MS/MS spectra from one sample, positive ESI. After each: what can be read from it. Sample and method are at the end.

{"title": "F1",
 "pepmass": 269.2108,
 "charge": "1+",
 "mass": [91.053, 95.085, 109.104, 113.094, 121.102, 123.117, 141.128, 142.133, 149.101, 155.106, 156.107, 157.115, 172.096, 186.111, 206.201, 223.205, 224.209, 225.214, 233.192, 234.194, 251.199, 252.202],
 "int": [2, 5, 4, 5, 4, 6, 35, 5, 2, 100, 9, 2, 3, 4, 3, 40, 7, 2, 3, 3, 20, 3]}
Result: Composition C16H29O3+; not identified further. It comes off at 4.8 min.

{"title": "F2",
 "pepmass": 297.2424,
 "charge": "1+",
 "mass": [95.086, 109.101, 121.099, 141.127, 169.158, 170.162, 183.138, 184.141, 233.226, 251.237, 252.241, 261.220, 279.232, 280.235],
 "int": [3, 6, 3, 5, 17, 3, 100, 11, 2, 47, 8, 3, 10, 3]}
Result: Composition C18H33O3+; not identified further. It comes off at 6.4 min.

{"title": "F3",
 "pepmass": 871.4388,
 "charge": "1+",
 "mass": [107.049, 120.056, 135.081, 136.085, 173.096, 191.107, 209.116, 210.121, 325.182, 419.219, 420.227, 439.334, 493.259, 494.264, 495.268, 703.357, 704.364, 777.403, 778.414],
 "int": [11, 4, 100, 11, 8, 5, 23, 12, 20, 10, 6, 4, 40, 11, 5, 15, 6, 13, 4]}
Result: C54H63O10+; most likely C54H62O10 as [M+H]+. No structure assigned. Likely class: Benzene and substituted derivatives. It comes off at 6.9 min.
Chance of each structure for C54H62O10 [M+H]+: 0.19 CC(C)(c1ccc(O)cc1)c1ccc(OCC(O)COc2ccc(C(C)(C)c3ccc(OCC(O)COc4ccc(C(C)(C)c5ccc(OCC(O)CO)cc5)cc4)cc3)cc2)cc1 (in silico) | 0.81 not listed

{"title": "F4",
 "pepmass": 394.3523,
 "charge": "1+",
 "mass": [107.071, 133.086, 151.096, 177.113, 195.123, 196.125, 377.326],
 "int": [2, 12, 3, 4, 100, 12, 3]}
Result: C21H48NO5+; most likely C21H44O5 as [M+NH4]+. No structure assigned. Likely class: Organooxygen compounds. It comes off at 7.2 min.
Chance of each structure for C21H44O5 [M+NH4]+: 0.43 2-[2-[2-(2-tridecoxyethoxy)ethoxy]ethoxy]ethanol, CCCCCCCCCCCCCOCCOCCOCCOCCO | 0.03 2-[2-[2-(2-tridecan-7-yloxyethoxy)ethoxy]ethoxy]ethanol, CCCCCCC(CCCCCC)OCCOCCOCCOCCO | 0.03 CCCCCCCCCCCC(C)OCCOCCOCCOCCO (in silico) | 0.51 not listed

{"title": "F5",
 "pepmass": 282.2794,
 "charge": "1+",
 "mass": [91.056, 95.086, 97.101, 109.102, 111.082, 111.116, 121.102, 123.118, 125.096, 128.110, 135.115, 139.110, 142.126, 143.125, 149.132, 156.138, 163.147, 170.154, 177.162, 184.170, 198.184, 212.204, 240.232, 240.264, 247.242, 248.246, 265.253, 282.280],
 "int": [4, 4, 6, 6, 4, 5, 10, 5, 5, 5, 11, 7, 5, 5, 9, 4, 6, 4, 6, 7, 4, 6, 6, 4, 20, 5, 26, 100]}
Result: Composition C18H36NO+; not identified further. It comes off at 7.9 min.

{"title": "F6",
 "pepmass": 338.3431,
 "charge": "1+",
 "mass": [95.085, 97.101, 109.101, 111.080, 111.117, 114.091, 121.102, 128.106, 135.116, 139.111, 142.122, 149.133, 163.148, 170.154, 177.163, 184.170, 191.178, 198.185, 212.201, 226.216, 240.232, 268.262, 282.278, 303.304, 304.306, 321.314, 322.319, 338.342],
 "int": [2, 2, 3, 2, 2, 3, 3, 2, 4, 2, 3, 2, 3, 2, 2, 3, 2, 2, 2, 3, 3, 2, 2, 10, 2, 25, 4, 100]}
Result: Composition C22H44NO+; not identified further. It comes off at 10.1 min.

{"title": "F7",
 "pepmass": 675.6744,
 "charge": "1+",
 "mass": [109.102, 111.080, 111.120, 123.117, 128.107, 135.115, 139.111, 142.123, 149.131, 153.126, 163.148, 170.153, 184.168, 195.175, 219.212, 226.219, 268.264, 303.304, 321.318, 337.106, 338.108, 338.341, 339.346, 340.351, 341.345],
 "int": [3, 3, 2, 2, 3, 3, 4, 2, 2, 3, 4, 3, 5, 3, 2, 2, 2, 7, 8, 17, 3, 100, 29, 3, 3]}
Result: Composition C44H87N2O2+; not identified further. Likely class: Fatty Acyls. It comes off at 10.1 min.

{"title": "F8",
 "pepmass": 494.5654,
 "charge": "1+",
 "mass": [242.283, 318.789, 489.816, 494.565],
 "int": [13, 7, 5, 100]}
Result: Composition C34H72N+; not identified further. It comes off at 11.1 min.

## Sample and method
Species: Cyanobacteria
Acquired on: maXis
Study design: A library of fractions from cyanobacterial collections was profiled by LC-MS/MS for natural product discovery on plates 32, 33 and 34. Runs are fractions of different collections plus solvent blanks; no experimental groups are compared.
Dataset: Cyanobacteria Plate 32 33 34
Tags: cyanobacterial extracts
